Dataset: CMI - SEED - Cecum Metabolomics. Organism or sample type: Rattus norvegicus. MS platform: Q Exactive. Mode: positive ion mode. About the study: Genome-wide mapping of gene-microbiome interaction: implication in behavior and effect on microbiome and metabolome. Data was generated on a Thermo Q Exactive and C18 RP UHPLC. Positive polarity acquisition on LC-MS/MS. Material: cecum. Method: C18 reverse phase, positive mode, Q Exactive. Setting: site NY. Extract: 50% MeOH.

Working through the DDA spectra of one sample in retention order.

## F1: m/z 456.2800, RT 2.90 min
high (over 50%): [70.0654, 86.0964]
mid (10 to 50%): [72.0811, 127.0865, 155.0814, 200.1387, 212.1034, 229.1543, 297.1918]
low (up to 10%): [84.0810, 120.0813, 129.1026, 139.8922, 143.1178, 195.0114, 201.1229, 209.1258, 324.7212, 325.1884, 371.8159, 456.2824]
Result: C21H38N5O6+; most likely C21H37N5O6 as [M+H]+. No structure assigned. Class: Polypeptides.
Peak formulas, by exact mass: 70.0654: C4H8N+; 72.0811: C4H10N+; 84.0810: C5H10N+; 86.0964: C5H12N+; 127.0865: C6H11N2O+; 129.1026: C6H13N2O+; 143.1178: C7H15N2O+; 155.0814: C7H11N2O2+; 200.1387: C9H18N3O2+; 212.1034: C9H14N3O3+; 229.1543: C11H21N2O3+; 297.1918: C14H25N4O3+; 456.2824: C21H38N5O6+ precursor

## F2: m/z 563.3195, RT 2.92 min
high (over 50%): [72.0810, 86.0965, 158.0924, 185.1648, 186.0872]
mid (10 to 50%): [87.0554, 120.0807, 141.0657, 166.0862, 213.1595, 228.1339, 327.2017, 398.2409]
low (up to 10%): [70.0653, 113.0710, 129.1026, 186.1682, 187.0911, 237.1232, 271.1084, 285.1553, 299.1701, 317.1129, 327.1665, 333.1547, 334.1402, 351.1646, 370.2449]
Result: C27H43N6O7+; most likely C27H42N6O7 as [M+H]+. No structure assigned.
Peak formulas, by exact mass: 70.0653: C4H8N+; 72.0810: C4H10N+; 86.0965: C5H12N+; 87.0554: C3H7N2O+; 113.0710: C5H9N2O+; 120.0807: C8H10N+; 141.0657: C6H9N2O2+; 158.0924: C6H12N3O2+; 166.0862: C9H12NO2+; 185.1648: C10H21N2O+; 186.0872: C7H12N3O3+; 213.1595: C11H21N2O2+; 228.1339: C10H18N3O3+; 237.1232: C12H17N2O3+; 327.1665: C14H23N4O5+; 327.2017: C15H27N4O4+; 370.2449: C17H32N5O4+; 398.2409: C18H32N5O5+

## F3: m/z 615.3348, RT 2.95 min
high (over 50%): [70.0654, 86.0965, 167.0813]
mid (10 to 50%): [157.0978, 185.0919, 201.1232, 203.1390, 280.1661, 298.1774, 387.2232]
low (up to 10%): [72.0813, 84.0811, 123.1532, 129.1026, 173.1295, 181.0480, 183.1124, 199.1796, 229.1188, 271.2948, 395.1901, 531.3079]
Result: C27H47N6O10+; most likely C27H46N6O10 as [M+H]+. No structure assigned. Class: Polypeptides.
Peak formulas, by exact mass: 70.0654: C4H8N+; 84.0811: C5H10N+; 86.0965: C5H12N+; 129.1026: C6H13N2O+; 157.0978: C7H13N2O2+; 167.0813: C8H11N2O2+; 183.1124: C9H15N2O2+; 185.0919: C8H13N2O3+; 201.1232: C9H17N2O3+; 203.1390: C9H19N2O3+; 280.1661: C14H22N3O3+

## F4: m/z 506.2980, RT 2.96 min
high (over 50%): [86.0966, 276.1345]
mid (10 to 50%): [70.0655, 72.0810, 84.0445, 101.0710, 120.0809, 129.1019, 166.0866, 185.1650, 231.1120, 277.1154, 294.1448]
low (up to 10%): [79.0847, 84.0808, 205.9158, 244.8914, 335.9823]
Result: C25H40N5O6+; most likely C25H39N5O6 as [M+H]+. No structure assigned. Class: Polypeptides.
Candidates for C25H39N5O6 [M+H]+, with the chance of each: 0.20 CCC(C)C(N)C(=O)NC(C(=O)NC(CCC(N)=O)C(=O)NC(Cc1ccccc1)C(=O)O)C(C)C (in silico); 0.80 something else
Peak formulas, by exact mass: 70.0655: C4H8N+; 72.0810: C4H10N+; 84.0445: C4H6NO+; 84.0808: C5H10N+; 86.0966: C5H12N+; 101.0710: C4H9N2O+; 120.0809: C8H10N+; 129.1019: C6H13N2O+; 166.0866: C9H12NO2+; 185.1650: C10H21N2O+; 231.1120: C13H15N2O2+; 276.1345: C14H18N3O3+; 277.1154: C9H17N4O6+; 294.1448: C14H20N3O4+

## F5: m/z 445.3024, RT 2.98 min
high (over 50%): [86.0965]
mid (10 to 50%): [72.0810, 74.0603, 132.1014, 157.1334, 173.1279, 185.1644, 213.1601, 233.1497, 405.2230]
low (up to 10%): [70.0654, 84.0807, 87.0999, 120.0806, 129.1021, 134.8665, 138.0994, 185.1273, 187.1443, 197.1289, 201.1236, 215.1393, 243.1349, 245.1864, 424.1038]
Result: C21H41N4O6+; most likely C21H40N4O6 as [M+H]+. No structure assigned.
Peak formulas, by exact mass: 72.0810: C4H10N+; 74.0603: C3H8NO+; 86.0965: C5H12N+; 120.0806: C8H10N+; 129.1021: C6H13N2O+; 132.1014: C6H14NO2+; 157.1334: C8H17N2O+; 173.1279: C8H17N2O2+; 185.1644: C10H21N2O+; 187.1443: C9H19N2O2+; 201.1236: C9H17N2O3+; 213.1601: C11H21N2O2+; 215.1393: C10H19N2O3+; 233.1497: C10H21N2O4+; 243.1349: C11H19N2O4+; 245.1864: C12H25N2O3+

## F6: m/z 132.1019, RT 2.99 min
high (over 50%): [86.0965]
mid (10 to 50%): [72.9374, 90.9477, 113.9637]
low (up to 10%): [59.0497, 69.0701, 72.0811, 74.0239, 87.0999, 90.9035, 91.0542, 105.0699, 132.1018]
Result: C6H14NO2+; most likely C6H13NO2 as [M+H]+. No structure assigned. Class: Carboxylic acids and derivatives.
Candidates for C6H13NO2 [M+H]+, with the chance of each: 0.48 Isoleucine, CCC(C)C(N)C(=O)O; 0.06 Leucine, CC(C)CC(N)C(=O)O; 0.46 something else
Peak formulas, by exact mass: 86.0965: C5H12N+; 132.1018: C6H14NO2+ precursor

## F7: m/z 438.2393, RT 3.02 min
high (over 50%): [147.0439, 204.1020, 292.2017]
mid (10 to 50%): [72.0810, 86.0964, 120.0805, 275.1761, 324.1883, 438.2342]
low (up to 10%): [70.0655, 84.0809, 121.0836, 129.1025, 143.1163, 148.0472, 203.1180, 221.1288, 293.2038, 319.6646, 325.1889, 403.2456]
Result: Tentative: Dicoumaroyl Spermidine (C25H31N3O4, [M+H]+), O=C(C=Cc1ccc(O)cc1)NCCCCNCCCNC(=O)C=Cc1ccc(O)cc1, or a close isomer. Belongs to Benzene and substituted derivatives.
Peak formulas, by exact mass: 72.0810: C4H10N+; 147.0439: C9H7O2+; 203.1180: C12H15N2O+; 204.1020: C12H14NO2+; 221.1288: C12H17N2O2+; 275.1761: C16H23N2O2+; 292.2017: C16H26N3O2+; 438.2342: C25H32N3O4+ precursor

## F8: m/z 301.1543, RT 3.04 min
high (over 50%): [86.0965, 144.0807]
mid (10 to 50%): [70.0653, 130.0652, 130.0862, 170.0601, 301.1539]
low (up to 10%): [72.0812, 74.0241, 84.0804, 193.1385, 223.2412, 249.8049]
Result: The ion is C17H21N2O3+.
Peak formulas, by exact mass: 70.0653: C4H8N+; 72.0812: C4H10N+; 74.0241: C2H4NO2+; 84.0804: C5H10N+; 86.0965: C5H12N+; 130.0652: C9H8N+; 130.0862: C6H12NO2+; 144.0807: C10H10N+; 170.0601: C11H8NO+; 301.1539: C17H21N2O3+ precursor

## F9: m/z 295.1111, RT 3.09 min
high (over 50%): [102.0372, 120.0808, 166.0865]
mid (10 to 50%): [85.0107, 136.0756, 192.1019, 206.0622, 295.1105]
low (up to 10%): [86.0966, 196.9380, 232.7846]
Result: C14H19N2O3S+; most likely C14H18N2O3S as [M+H]+. No structure assigned.
Candidates for C14H18N2O3S [M+H]+, with the chance of each: 0.20 CC1NC(C(=O)NC(Cc2ccccc2)C(=O)O)CS1; 0.80 something else
Peak formulas, by exact mass: 85.0107: C4H5S+; 86.0966: C5H12N+; 102.0372: C4H8NS+; 120.0808: C8H10N+; 136.0756: C8H10NO+; 166.0865: C9H12NO2+; 192.1019: C11H14NO2+; 295.1105: C14H19N2O3S+ precursor

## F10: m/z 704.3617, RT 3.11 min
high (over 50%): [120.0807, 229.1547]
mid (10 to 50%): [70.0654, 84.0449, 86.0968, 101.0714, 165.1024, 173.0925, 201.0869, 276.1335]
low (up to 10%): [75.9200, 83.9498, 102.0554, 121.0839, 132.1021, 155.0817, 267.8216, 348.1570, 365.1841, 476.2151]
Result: C33H50N7O10+; most likely C33H49N7O10 as [M+H]+. No structure assigned. Class: Polypeptides.
Peak formulas, by exact mass: 70.0654: C4H8N+; 84.0449: C4H6NO+; 86.0968: C5H12N+; 101.0714: C4H9N2O+; 102.0554: C4H8NO2+; 120.0807: C8H10N+; 132.1021: C6H14NO2+; 155.0817: C7H11N2O2+; 165.1024: C9H13N2O+; 173.0925: C7H13N2O3+; 201.0869: C8H13N2O4+; 229.1547: C11H21N2O3+; 276.1335: C14H18N3O3+

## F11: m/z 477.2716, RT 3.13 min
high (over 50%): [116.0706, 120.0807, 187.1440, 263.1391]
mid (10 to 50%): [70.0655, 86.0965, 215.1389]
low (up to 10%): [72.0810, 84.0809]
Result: C24H37N4O6+; most likely C24H36N4O6 as [M+H]+. No structure assigned. Class: Polypeptides.
Candidates for C24H36N4O6 [M+H]+, with the chance of each: 0.19 CCC(C)C(NC(=O)C(N)C(C)O)C(=O)NC(Cc1ccccc1)C(=O)N1CCCC1C(=O)O (in silico); 0.03 CC(C)CC(NC(=O)C(N)C(C)O)C(=O)NC(Cc1ccccc1)C(=O)N1CCCC1C(=O)O (in silico); 0.78 something else
Peak formulas, by exact mass: 70.0655: C4H8N+; 72.0810: C4H10N+; 84.0809: C5H10N+; 86.0965: C5H12N+; 116.0706: C5H10NO2+; 120.0807: C8H10N+; 187.1440: C9H19N2O2+; 215.1389: C10H19N2O3+; 263.1391: C14H19N2O3+

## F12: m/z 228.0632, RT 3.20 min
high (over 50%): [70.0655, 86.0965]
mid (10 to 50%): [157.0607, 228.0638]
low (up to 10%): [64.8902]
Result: C11H11NNaO3+; most likely C11H11NO3 as [M+Na]+. No structure assigned. This ion alone may not settle the call.
Peak formulas, by exact mass: 70.0655: C4H8N+; 228.0638: C11H11NNaO3+ precursor

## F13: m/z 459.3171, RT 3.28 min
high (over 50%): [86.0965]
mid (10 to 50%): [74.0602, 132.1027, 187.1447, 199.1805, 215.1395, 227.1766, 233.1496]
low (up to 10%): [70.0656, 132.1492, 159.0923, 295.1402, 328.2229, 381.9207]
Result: C22H43N4O6+; most likely C22H42N4O6 as [M+H]+. No structure assigned.
Peak formulas, by exact mass: 74.0602: C3H8NO+; 86.0965: C5H12N+; 132.1027: C6H14NO2+; 187.1447: C9H19N2O2+; 199.1805: C11H23N2O+; 215.1395: C10H19N2O3+; 233.1496: C10H21N2O4+

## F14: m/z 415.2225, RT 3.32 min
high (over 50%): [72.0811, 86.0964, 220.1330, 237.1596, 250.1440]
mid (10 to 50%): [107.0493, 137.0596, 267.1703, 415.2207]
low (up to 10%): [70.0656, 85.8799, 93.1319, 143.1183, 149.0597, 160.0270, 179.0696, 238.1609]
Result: C23H31N2O5+; most likely C23H30N2O5 as [M+H]+. No structure assigned.
Candidates for C23H30N2O5 [M+H]+, with the chance of each: 0.21 COc1cc(CCC(=O)NCCCCNC(=O)CCc2ccc(O)cc2)ccc1O (in silico); 0.79 something else
Peak formulas, by exact mass: 70.0656: C4H8N+; 72.0811: C4H10N+; 86.0964: C5H12N+; 107.0493: C7H7O+; 137.0596: C8H9O2+; 143.1183: C7H15N2O+; 149.0597: C9H9O2+; 179.0696: C10H11O3+; 220.1330: C13H18NO2+; 237.1596: C13H21N2O2+; 250.1440: C14H20NO3+; 267.1703: C14H23N2O3+; 415.2207: C23H31N2O5+ precursor

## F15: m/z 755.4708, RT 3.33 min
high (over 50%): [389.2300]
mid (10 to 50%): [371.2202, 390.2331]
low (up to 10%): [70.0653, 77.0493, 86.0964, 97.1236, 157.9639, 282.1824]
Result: The ion is C42H68NaO10+. Class: Fatty Acyls.
Peak formulas, by exact mass: 389.2300: C21H34NaO5+

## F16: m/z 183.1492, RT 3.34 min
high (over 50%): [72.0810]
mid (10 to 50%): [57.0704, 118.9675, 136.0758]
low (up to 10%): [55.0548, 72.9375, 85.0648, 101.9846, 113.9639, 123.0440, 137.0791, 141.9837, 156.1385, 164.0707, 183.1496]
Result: The ion is C10H19N2O+.
Peak formulas, by exact mass: 57.0704: C4H9+; 72.0810: C4H10N+; 156.1385: C9H18NO+; 183.1496: C10H19N2O+ precursor

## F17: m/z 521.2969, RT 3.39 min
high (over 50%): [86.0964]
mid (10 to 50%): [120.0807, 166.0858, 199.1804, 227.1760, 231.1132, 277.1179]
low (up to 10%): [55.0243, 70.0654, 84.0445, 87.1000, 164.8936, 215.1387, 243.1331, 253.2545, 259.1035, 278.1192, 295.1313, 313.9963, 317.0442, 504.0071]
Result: C26H41N4O7+; most likely C26H40N4O7 as [M+H]+. No structure assigned.
Candidates for C26H40N4O7 [M+H]+, with the chance of each: 0.11 CCC(C)C(N)C(=O)NC(C(=O)NC(CCC(=O)O)C(=O)NC(Cc1ccccc1)C(=O)O)C(C)CC (in silico); 0.04 CCC(C)C(N)C(=O)NC(CC(C)C)C(=O)NC(CCC(=O)O)C(=O)NC(Cc1ccccc1)C(=O)O (in silico); 0.04 CCC(C)C(NC(=O)C(N)CC(C)C)C(=O)NC(CCC(=O)O)C(=O)NC(Cc1ccccc1)C(=O)O (in silico); 0.81 something else
Peak formulas, by exact mass: 84.0445: C4H6NO+; 86.0964: C5H12N+; 120.0807: C8H10N+; 166.0858: C9H12NO2+; 199.1804: C11H23N2O+; 215.1387: C10H19N2O3+; 227.1760: C12H23N2O2+; 231.1132: C13H15N2O2+; 243.1331: C11H19N2O4+; 277.1179: C14H17N2O4+

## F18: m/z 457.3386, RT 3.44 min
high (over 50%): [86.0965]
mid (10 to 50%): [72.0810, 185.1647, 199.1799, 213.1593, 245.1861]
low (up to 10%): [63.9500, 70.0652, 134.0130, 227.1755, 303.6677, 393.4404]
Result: C23H45N4O5+; most likely C23H44N4O5 as [M+H]+. No structure assigned.
Peak formulas, by exact mass: 70.0652: C4H8N+; 72.0810: C4H10N+; 86.0965: C5H12N+; 185.1647: C10H21N2O+; 199.1799: C11H23N2O+; 213.1593: C11H21N2O2+; 245.1861: C12H25N2O3+

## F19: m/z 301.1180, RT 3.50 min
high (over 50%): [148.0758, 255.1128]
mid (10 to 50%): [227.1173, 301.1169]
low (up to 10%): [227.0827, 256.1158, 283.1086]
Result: C16H17N2O4+; most likely C16H16N2O4 as [M+H]+. No structure assigned.
Peak formulas, by exact mass: 148.0758: C9H10NO+; 227.1173: C14H15N2O+; 255.1128: C15H15N2O2+; 283.1086: C16H15N2O3+; 301.1169: C16H17N2O4+ precursor

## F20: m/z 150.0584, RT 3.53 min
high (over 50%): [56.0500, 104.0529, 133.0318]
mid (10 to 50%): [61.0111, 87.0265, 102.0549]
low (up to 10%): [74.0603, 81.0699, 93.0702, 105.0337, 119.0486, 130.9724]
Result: Neutral formula C5H11NO2S ([M+H]+); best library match Methionine, SMILES CSCCC(N)C(=O)O.
Peak formulas, by exact mass: 56.0500: C3H6N+; 61.0111: C2H5S+; 74.0603: C3H8NO+; 87.0265: C4H7S+; 102.0549: C4H8NO2+; 104.0529: C4H10NS+; 133.0318: C5H9O2S+

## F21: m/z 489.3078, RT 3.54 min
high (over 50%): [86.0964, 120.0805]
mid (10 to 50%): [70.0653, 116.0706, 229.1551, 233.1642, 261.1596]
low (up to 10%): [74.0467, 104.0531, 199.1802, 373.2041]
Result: C26H41N4O5+; most likely C26H40N4O5 as [M+H]+. No structure assigned. Class: Polypeptides.
Candidates for C26H40N4O5 [M+H]+, with the chance of each: 0.09 CCC(C)C(N)C(=O)NC(Cc1ccccc1)C(=O)NC(C(=O)N1CCCC1C(=O)O)C(C)CC (in silico); 0.03 CCC(C)C(N)C(=O)NC(Cc1ccccc1)C(=O)NC(CC(C)C)C(=O)N1CCCC1C(=O)O (in silico); 0.03 CCC(C)C(NC(=O)C(Cc1ccccc1)NC(=O)C(N)CC(C)C)C(=O)N1CCCC1C(=O)O (in silico); 0.85 something else
Peak formulas, by exact mass: 70.0653: C4H8N+; 86.0964: C5H12N+; 116.0706: C5H10NO2+; 120.0805: C8H10N+; 199.1802: C11H23N2O+; 229.1551: C11H21N2O3+; 233.1642: C14H21N2O+; 261.1596: C15H21N2O2+

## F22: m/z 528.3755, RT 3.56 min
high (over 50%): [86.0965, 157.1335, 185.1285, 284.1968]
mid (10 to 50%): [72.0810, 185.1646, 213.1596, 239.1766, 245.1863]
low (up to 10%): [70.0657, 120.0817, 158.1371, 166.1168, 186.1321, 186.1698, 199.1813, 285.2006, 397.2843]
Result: C26H50N5O6+; most likely C26H49N5O6 as [M+H]+. No structure assigned. Class: Carboxylic acids and derivatives.
Peak formulas, by exact mass: 72.0810: C4H10N+; 86.0965: C5H12N+; 157.1335: C8H17N2O+; 185.1285: C9H17N2O2+; 185.1646: C10H21N2O+; 213.1596: C11H21N2O2+; 245.1863: C12H25N2O3+; 284.1968: C14H26N3O3+
